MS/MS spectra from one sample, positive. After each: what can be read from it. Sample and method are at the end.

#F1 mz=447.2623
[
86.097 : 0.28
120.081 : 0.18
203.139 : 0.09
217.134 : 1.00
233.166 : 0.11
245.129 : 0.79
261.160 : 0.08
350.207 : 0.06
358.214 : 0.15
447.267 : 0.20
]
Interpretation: Ion C23H35N4O5+, likely [M+H]+ of C23H34N4O5; structure open. tR 2.3 min.
Fragment ions: 86.097: C5H12N+; 120.081: C8H10N+; 203.139: C9H19N2O3+; 217.134: C13H17N2O+; 233.166: C14H21N2O+; 245.129: C14H17N2O2+; 261.160: C15H21N2O2+; 350.207: C18H28N3O4+ (C5H7NO lost)
Chance of each structure for C23H34N4O5 [M+H]+: CC(C)CC(NC(=O)C(Cc1ccccc1)NC(=O)C1CCCN1)C(=O)NC(C)C(=O)O (in silico), p=0.09; CCC(C)C(NC(=O)C(Cc1ccccc1)NC(=O)C1CCCN1)C(=O)NC(C)C(=O)O (in silico), p=0.05; something else, p=0.86

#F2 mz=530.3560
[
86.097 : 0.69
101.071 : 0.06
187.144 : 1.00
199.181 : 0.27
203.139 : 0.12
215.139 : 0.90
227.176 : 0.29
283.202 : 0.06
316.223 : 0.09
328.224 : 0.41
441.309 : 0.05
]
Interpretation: Ion C25H48N5O7+, likely [M+H]+ of C25H47N5O7; structure open. tR 2.3 min.
Fragment ions: 86.097: C5H12N+; 101.071: C4H9N2O+; 187.144: C9H19N2O2+; 199.181: C11H23N2O+; 203.139: C9H19N2O3+; 215.139: C10H19N2O3+; 227.176: C12H23N2O2+; 283.202: C15H27N2O3+; 316.223: C15H30N3O4+; 328.224: C16H30N3O4+; 441.309: C22H41N4O5+ (C3H7NO2 lost)

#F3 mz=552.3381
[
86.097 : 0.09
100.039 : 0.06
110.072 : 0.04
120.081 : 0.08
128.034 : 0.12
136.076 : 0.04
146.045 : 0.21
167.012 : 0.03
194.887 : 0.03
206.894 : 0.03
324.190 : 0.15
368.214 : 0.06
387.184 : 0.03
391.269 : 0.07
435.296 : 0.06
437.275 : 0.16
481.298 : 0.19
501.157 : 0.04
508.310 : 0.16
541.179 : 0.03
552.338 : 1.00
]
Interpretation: Ion C25H47N5NaO7+, likely [M+Na]+ of C25H47N5O7; structure open. This ion alone may not settle the call. tR 2.3 min.
Fragment ions: 86.097: C5H12N+; 100.039: C4H6NO2+; 110.072: C5H8N3+; 120.081: C8H10N+; 128.034: C5H6NO3+; 136.076: C8H10NO+; 146.045: C5H8NO4+; 324.190: C14H27N3NaO4+; 368.214: C13H30N5O7+; 437.275: C20H38N4NaO5+; 508.310: C23H43N5NaO6+ (C2H4O lost); 552.338: C25H47N5NaO7+ (precursor)

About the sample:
Source: Mus musculus
MS platform: Q Exactive
Preparation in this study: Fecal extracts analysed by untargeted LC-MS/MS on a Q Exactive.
Material: feces
Medium: high-fat diet
Treatment: BSH active (BSH+)
Study: BSH diet mouse fecal QE
